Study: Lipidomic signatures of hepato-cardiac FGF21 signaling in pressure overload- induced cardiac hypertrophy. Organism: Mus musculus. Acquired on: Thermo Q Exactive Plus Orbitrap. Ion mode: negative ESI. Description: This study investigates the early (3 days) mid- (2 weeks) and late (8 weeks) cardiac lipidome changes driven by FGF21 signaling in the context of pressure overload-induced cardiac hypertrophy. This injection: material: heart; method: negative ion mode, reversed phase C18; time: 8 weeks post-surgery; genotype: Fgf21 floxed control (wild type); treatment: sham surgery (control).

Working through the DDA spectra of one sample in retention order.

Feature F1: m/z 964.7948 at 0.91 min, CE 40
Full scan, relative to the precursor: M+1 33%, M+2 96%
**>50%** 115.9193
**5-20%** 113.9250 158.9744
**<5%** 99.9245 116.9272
No annotation.

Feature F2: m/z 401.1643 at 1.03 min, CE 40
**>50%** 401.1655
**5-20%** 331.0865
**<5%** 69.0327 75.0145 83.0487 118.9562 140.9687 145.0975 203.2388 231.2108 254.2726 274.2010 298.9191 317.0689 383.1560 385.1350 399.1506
No annotation.

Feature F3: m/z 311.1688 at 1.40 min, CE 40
**>50%** 311.1690 [precursor]
**20-50%** 183.0114 [C8H7O3S-]
**5-20%** 149.0961 [C10H13O-]
**<5%** 79.9555 85.0642 93.0333 119.0491 184.0189 197.0273 [C9H9O3S-] 202.9929 205.1593 225.1868 230.9875 239.0738 243.0082 250.9937 300.9521
Likely formula C17H28O3S ([M-H]-, ion C17H27O3S-).
Structure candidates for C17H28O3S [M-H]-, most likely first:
  7% 4-undecan-6-ylbenzenesulfonic acid, CCCCCC(CCCCC)c1ccc(S(=O)(=O)O)cc1
  4% 4-undecan-3-ylbenzenesulfonic acid, CCCCCCCCC(CC)c1ccc(S(=O)(=O)O)cc1
  3% C11-LAS, CCCCCCC(CCCC)c1ccc(S(=O)(=O)O)cc1
  86% none of these

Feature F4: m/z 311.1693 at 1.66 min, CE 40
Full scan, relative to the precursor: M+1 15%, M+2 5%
**>50%** 183.0114 [C8H7O3S-] 311.1689 [precursor]
**5-20%** 197.0269 [C9H9O3S-]
**<5%** 79.9555 149.0962 [C10H13O-] 170.0029 184.0193 198.0349 216.0096 230.0262 250.9936
Likely formula C17H28O3S ([M-H]-, ion C17H27O3S-).
Structure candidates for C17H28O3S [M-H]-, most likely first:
  13% 4-undecan-3-ylbenzenesulfonic acid, CCCCCCCCC(CC)c1ccc(S(=O)(=O)O)cc1
  11% 4-undecan-6-ylbenzenesulfonic acid, CCCCCC(CCCCC)c1ccc(S(=O)(=O)O)cc1
  7% C11-LAS, CCCCCCC(CCCC)c1ccc(S(=O)(=O)O)cc1
  7% 4-undecan-2-ylbenzenesulfonic acid, CCCCCCCCCC(C)c1ccc(S(=O)(=O)O)cc1
  62% none of these

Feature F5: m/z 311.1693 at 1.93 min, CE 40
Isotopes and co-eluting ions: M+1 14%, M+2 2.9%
**>50%** 311.1689 [precursor]
**20-50%** 183.0113 [C8H7O3S-]
**5-20%** 197.0273 [C9H9O3S-]
**<5%** 149.0955 170.0029 184.0194 198.0354 202.9913 216.0095 250.9945 271.0000
Likely formula C17H28O3S ([M-H]-, ion C17H27O3S-). Likely class: Benzene and substituted derivatives.
Structure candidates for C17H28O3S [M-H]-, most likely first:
  13% 4-undecan-3-ylbenzenesulfonic acid, CCCCCCCCC(CC)c1ccc(S(=O)(=O)O)cc1
  11% 4-undecan-6-ylbenzenesulfonic acid, CCCCCC(CCCCC)c1ccc(S(=O)(=O)O)cc1
  7% C11-LAS, CCCCCCC(CCCC)c1ccc(S(=O)(=O)O)cc1
  7% 4-undecan-2-ylbenzenesulfonic acid, CCCCCCCCCC(C)c1ccc(S(=O)(=O)O)cc1
  62% none of these

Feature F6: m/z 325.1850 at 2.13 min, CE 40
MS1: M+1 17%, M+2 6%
**>50%** 325.1848 [precursor]
**20-50%** 183.0114 [C8H7O3S-]
**5-20%** 197.0271 [C9H9O3S-]
**<5%** 79.9556 99.9248 115.9191 119.0486 145.9173 170.0032 184.0188 190.8483 198.0346 216.0092 230.0256
Likely formula C18H30O3S ([M-H]-, ion C18H29O3S-).
Structure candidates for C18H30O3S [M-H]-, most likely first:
  14% 4-dodecan-3-ylbenzenesulfonic acid, CCCCCCCCCC(CC)c1ccc(S(=O)(=O)O)cc1
  7% 4-dodecan-6-ylbenzenesulfonic acid, CCCCCCC(CCCCC)c1ccc(S(=O)(=O)O)cc1
  5% 3-dodecan-3-ylbenzenesulfonic acid, CCCCCCCCCC(CC)c1cccc(S(=O)(=O)O)c1
  5% 4-dodecan-2-ylbenzenesulfonic acid, CCCCCCCCCCC(C)c1ccc(S(=O)(=O)O)cc1
  69% none of these

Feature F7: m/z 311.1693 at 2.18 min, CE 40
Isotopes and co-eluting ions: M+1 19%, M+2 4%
**>50%** 183.0114 [C8H7O3S-] 311.1690 [precursor]
**5-20%** 197.0270 [C9H9O3S-]
**<5%** 79.9557 119.0490 170.0034 184.0190 202.9916
Likely formula C17H28O3S ([M-H]-, ion C17H27O3S-).
Structure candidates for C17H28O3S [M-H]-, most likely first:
  13% 4-undecan-3-ylbenzenesulfonic acid, CCCCCCCCC(CC)c1ccc(S(=O)(=O)O)cc1
  11% 4-undecan-6-ylbenzenesulfonic acid, CCCCCC(CCCCC)c1ccc(S(=O)(=O)O)cc1
  7% C11-LAS, CCCCCCC(CCCC)c1ccc(S(=O)(=O)O)cc1
  7% 4-undecan-2-ylbenzenesulfonic acid, CCCCCCCCCC(C)c1ccc(S(=O)(=O)O)cc1
  62% none of these

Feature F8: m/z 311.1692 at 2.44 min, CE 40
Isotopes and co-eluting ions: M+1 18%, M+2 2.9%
**>50%** 183.0114 [C8H7O3S-] 311.1687 [precursor]
**5-20%** 197.0271 [C9H9O3S-]
**<5%** 79.9557 170.0025 184.0188 216.0102 250.9935
Likely formula C17H28O3S ([M-H]-, ion C17H27O3S-). Likely class: Benzene and substituted derivatives.
Structure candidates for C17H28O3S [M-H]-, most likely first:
  13% 4-undecan-3-ylbenzenesulfonic acid, CCCCCCCCC(CC)c1ccc(S(=O)(=O)O)cc1
  11% 4-undecan-6-ylbenzenesulfonic acid, CCCCCC(CCCCC)c1ccc(S(=O)(=O)O)cc1
  7% C11-LAS, CCCCCCC(CCCC)c1ccc(S(=O)(=O)O)cc1
  7% 4-undecan-2-ylbenzenesulfonic acid, CCCCCCCCCC(C)c1ccc(S(=O)(=O)O)cc1
  62% none of these

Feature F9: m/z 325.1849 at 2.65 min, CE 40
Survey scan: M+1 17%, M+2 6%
**>50%** 325.1847 [precursor]
**20-50%** 183.0114 [C8H7O3S-]
**5-20%** 197.0271 [C9H9O3S-]
**<5%** 79.9557 99.9248 115.9194 119.0488 145.9177 170.0031 184.0190 216.0096 230.0261
Likely formula C18H30O3S ([M-H]-, ion C18H29O3S-).
Structure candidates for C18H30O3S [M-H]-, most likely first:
  14% 4-dodecan-3-ylbenzenesulfonic acid, CCCCCCCCCC(CC)c1ccc(S(=O)(=O)O)cc1
  7% 4-dodecan-6-ylbenzenesulfonic acid, CCCCCCC(CCCCC)c1ccc(S(=O)(=O)O)cc1
  5% 3-dodecan-3-ylbenzenesulfonic acid, CCCCCCCCCC(CC)c1cccc(S(=O)(=O)O)c1
  5% 4-dodecan-2-ylbenzenesulfonic acid, CCCCCCCCCCC(C)c1ccc(S(=O)(=O)O)cc1
  69% none of these

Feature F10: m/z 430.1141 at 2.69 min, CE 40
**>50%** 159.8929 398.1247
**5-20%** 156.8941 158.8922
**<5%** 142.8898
Not annotated.

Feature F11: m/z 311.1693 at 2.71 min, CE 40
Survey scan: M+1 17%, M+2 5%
**>50%** 311.1689 [precursor]
**20-50%** 183.0113 [C8H7O3S-]
**<5%** 79.9553 119.0487 170.0034 184.0192 197.0272 [C9H9O3S-] 216.0098
Likely formula C17H28O3S ([M-H]-, ion C17H27O3S-).
Structure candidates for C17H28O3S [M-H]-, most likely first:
  13% 4-undecan-3-ylbenzenesulfonic acid, CCCCCCCCC(CC)c1ccc(S(=O)(=O)O)cc1
  11% 4-undecan-6-ylbenzenesulfonic acid, CCCCCC(CCCCC)c1ccc(S(=O)(=O)O)cc1
  7% C11-LAS, CCCCCCC(CCCC)c1ccc(S(=O)(=O)O)cc1
  7% 4-undecan-2-ylbenzenesulfonic acid, CCCCCCCCCC(C)c1ccc(S(=O)(=O)O)cc1
  62% none of these

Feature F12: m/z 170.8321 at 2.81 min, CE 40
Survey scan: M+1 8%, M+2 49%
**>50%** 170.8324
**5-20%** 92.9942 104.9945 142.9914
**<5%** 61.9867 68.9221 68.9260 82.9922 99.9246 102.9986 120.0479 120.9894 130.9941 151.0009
No annotation.

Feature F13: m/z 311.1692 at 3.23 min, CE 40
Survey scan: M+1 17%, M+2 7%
**>50%** 311.1688 [precursor]
**20-50%** 183.0114 [C8H7O3S-]
**<5%** 79.9557 170.0026 184.0187 197.0272 [C9H9O3S-] 216.0095
Likely formula C17H28O3S ([M-H]-, ion C17H27O3S-).
Structure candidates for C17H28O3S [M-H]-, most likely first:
  13% 4-undecan-3-ylbenzenesulfonic acid, CCCCCCCCC(CC)c1ccc(S(=O)(=O)O)cc1
  11% 4-undecan-6-ylbenzenesulfonic acid, CCCCCC(CCCCC)c1ccc(S(=O)(=O)O)cc1
  7% C11-LAS, CCCCCCC(CCCC)c1ccc(S(=O)(=O)O)cc1
  7% 4-undecan-2-ylbenzenesulfonic acid, CCCCCCCCCC(C)c1ccc(S(=O)(=O)O)cc1
  62% none of these

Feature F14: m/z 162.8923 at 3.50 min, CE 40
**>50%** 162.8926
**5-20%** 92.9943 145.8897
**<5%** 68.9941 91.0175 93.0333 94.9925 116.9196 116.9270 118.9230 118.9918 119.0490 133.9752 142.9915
Not annotated.

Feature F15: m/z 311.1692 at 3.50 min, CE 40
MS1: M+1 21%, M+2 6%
**>50%** 183.0113 [C8H7O3S-] 311.1688 [precursor]
**5-20%** 197.0270 [C9H9O3S-]
**<5%** 79.9557 184.0195 216.0093
Likely formula C17H28O3S ([M-H]-, ion C17H27O3S-).
Structure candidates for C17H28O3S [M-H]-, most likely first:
  13% 4-undecan-3-ylbenzenesulfonic acid, CCCCCCCCC(CC)c1ccc(S(=O)(=O)O)cc1
  11% 4-undecan-6-ylbenzenesulfonic acid, CCCCCC(CCCCC)c1ccc(S(=O)(=O)O)cc1
  7% C11-LAS, CCCCCCC(CCCC)c1ccc(S(=O)(=O)O)cc1
  7% 4-undecan-2-ylbenzenesulfonic acid, CCCCCCCCCC(C)c1ccc(S(=O)(=O)O)cc1
  62% none of these

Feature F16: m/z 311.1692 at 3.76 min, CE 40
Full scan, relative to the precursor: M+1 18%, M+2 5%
**>50%** 311.1689 [precursor]
**20-50%** 183.0114 [C8H7O3S-]
**5-20%** 197.0269 [C9H9O3S-]
**<5%** 79.9557 184.0189 216.0094
Likely formula C17H28O3S ([M-H]-, ion C17H27O3S-). Likely class: Benzene and substituted derivatives.
Structure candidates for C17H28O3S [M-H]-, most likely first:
  13% 4-undecan-3-ylbenzenesulfonic acid, CCCCCCCCC(CC)c1ccc(S(=O)(=O)O)cc1
  11% 4-undecan-6-ylbenzenesulfonic acid, CCCCCC(CCCCC)c1ccc(S(=O)(=O)O)cc1
  7% C11-LAS, CCCCCCC(CCCC)c1ccc(S(=O)(=O)O)cc1
  7% 4-undecan-2-ylbenzenesulfonic acid, CCCCCCCCCC(C)c1ccc(S(=O)(=O)O)cc1
  62% none of these

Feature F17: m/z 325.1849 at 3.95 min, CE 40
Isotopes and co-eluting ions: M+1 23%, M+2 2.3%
**>50%** 325.1848 [precursor]
**20-50%** 183.0113 [C8H7O3S-]
**5-20%** 197.0272 [C9H9O3S-]
**<5%** 79.9555 115.9194 119.0488 145.9177 170.0029 184.0196 198.0350 216.0091 225.0597 230.0258 239.0746
Likely formula C18H30O3S ([M-H]-, ion C18H29O3S-). Likely class: Benzene and substituted derivatives.
Structure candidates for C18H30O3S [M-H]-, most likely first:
  14% 4-dodecan-3-ylbenzenesulfonic acid, CCCCCCCCCC(CC)c1ccc(S(=O)(=O)O)cc1
  7% 4-dodecan-6-ylbenzenesulfonic acid, CCCCCCC(CCCCC)c1ccc(S(=O)(=O)O)cc1
  5% 3-dodecan-3-ylbenzenesulfonic acid, CCCCCCCCCC(CC)c1cccc(S(=O)(=O)O)c1
  5% 4-dodecan-2-ylbenzenesulfonic acid, CCCCCCCCCCC(C)c1ccc(S(=O)(=O)O)cc1
  69% none of these

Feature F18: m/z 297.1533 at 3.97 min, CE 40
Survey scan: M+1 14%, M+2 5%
**>50%** 183.0114 [C8H7O3S-] 297.1527 [precursor]
**5-20%** 197.0273 [C9H9O3S-]
**<5%** 56.0767 104.9721 112.9845 140.9944 170.0031 184.0196 199.8498 216.0093 228.9891 256.9850
Likely formula C16H26O3S ([M-H]-, ion C16H25O3S-).
Structure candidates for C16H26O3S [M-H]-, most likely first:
  19% 4-decan-3-ylbenzenesulfonic acid, CCCCCCCC(CC)c1ccc(S(=O)(=O)O)cc1
  7% 4-decan-2-ylbenzenesulfonic acid, CCCCCCCCC(C)c1ccc(S(=O)(=O)O)cc1
  5% 4-decylbenzenesulfonic acid, CCCCCCCCCCc1ccc(S(=O)(=O)O)cc1
  4% 4-decan-5-ylbenzenesulfonic acid, CCCCCC(CCCC)c1ccc(S(=O)(=O)O)cc1
  4% C10-LAS, CCCCCCC(CCC)c1ccc(S(=O)(=O)O)cc1
  61% none of these

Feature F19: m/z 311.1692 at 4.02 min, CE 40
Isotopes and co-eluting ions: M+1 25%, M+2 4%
**>50%** 311.1688 [precursor]
**20-50%** 183.0113 [C8H7O3S-]
**<5%** 69.0994 79.9556 119.0485 170.0038 184.0193 197.0268 [C9H9O3S-] 216.0090
Likely formula C17H28O3S ([M-H]-, ion C17H27O3S-).
Structure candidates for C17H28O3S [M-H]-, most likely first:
  13% 4-undecan-3-ylbenzenesulfonic acid, CCCCCCCCC(CC)c1ccc(S(=O)(=O)O)cc1
  11% 4-undecan-6-ylbenzenesulfonic acid, CCCCCC(CCCCC)c1ccc(S(=O)(=O)O)cc1
  7% C11-LAS, CCCCCCC(CCCC)c1ccc(S(=O)(=O)O)cc1
  7% 4-undecan-2-ylbenzenesulfonic acid, CCCCCCCCCC(C)c1ccc(S(=O)(=O)O)cc1
  62% none of these

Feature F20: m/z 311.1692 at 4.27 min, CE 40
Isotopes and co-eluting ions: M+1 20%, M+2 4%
**>50%** 311.1688 [precursor]
**20-50%** 183.0113 [C8H7O3S-]
**5-20%** 197.0273 [C9H9O3S-]
**<5%** 119.0486 170.0036 184.0200 216.0091
Likely formula C17H28O3S ([M-H]-, ion C17H27O3S-). Likely class: Benzene and substituted derivatives.
Structure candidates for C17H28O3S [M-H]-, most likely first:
  13% 4-undecan-3-ylbenzenesulfonic acid, CCCCCCCCC(CC)c1ccc(S(=O)(=O)O)cc1
  11% 4-undecan-6-ylbenzenesulfonic acid, CCCCCC(CCCCC)c1ccc(S(=O)(=O)O)cc1
  7% C11-LAS, CCCCCCC(CCCC)c1ccc(S(=O)(=O)O)cc1
  7% 4-undecan-2-ylbenzenesulfonic acid, CCCCCCCCCC(C)c1ccc(S(=O)(=O)O)cc1
  62% none of these

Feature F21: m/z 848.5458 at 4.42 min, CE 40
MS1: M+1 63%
**>50%** 279.2325 [C18H31O2-] 303.2325 [C20H31O2-] 788.5263
**20-50%** 78.9575 277.2179 [C18H29O2-]
**5-20%** 224.0683 [C7H15NO5P-] 263.1158 301.2186 608.2581 715.8608
phosphatidylcholine; PC 18:3_20:4; C46H78NO8P; [M+HCOO]-.

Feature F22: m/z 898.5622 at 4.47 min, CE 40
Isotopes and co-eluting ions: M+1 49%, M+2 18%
**>50%** 327.2338
**20-50%** 78.9575 283.2444 303.2330 [C20H31O2-] 838.5361 [C49H77NO8P- loss of C2H4O2]
**5-20%** 123.1337 174.1949 428.1805 448.9048 493.3649 [C26H54O6P-] 528.3097 [C27H47NO7P-] 530.8819 880.8304
[M+HCOO]- of PC 20:4_22:6, C50H80NO8P (rule-based lipid annotation).

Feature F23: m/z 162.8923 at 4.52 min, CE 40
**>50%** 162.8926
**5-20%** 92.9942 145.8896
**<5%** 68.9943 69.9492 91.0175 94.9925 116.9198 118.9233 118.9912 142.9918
No confident match or formula.

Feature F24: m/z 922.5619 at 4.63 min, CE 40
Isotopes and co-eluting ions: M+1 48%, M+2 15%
**>50%** 327.2336 [C22H31O2-]
**20-50%** 283.2438 [C21H31-] 862.5369 [C51H77NO8P- loss of C2H4O2]
**5-20%** 78.9575 202.9121 430.1451 [C29H20NO3-]
[M+HCOO]- of PC 22:6_22:6, C52H80NO8P (rule-based lipid annotation).

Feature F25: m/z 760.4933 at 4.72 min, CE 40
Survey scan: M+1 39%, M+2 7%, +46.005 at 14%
**>50%** 303.2330 [C20H31O2-]
**20-50%** 78.9576 277.2170 [C18H29O2-] 279.2340 301.2179 [C20H29O2-]
**5-20%** 59.0124 61.9868 140.0112 [C2H7NO4P-] 690.0928
[M-H]- of PE 38:7, C43H72NO8P (rule-based lipid annotation).

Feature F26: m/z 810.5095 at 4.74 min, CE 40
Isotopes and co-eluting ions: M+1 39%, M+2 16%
**>50%** 303.2333 [C20H31O2-] 327.2336 [C22H31O2-]
**20-50%** 78.9573 283.2431 [C21H31-]
**5-20%** 59.0123 64.9213 140.0106 [C6H4O4-•] 196.0385 [C5H11NO5P-] 224.9174 500.2769 [C25H43NO7P-] 810.5046 [precursor]
PE 20:4_22:6, C47H74NO8P, [M-H]-; phosphatidylethanolamine by its class-specific fragments.

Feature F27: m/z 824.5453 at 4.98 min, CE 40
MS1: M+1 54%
**>50%** 253.2188 303.2327 [C20H31O2-]
**20-50%** 78.9576 764.5209 [C43H75NO8P- loss of C2H4O2]
**5-20%** 87.0463
Lipid PC 36:5 (C44H78NO8P, [M+HCOO]-); chains and positions are not fixed.

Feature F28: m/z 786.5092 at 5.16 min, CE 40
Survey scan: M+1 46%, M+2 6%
**>50%** 279.2330 [C18H31O2-] 327.2336 [C22H31O2-]
**20-50%** 78.9575 283.2430 [C21H31-]
**5-20%** 59.0123 140.0101 476.2761 786.5083 [precursor]
**<5%** 121.9993 196.0385 [C5H11NO5P-] 229.1953 350.6620 367.0473 408.8658 720.4240 750.6682 750.8071
[M-H]- of PE 18:2_22:6, C45H74NO8P (rule-based lipid annotation).

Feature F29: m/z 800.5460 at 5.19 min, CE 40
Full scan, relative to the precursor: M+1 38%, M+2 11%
**>50%** 253.2179 [C16H29O2-] 279.2328 [C18H31O2-]
**20-50%** 740.5267
**5-20%** 78.9576
**<5%** 110.9139 139.0959 148.1094 168.0421 478.2989 532.8246 751.2022
Fragments are those of a phosphatidylcholine. Mass fits PC 16:1_18:2, C42H78NO8P, as [M+HCOO]-.
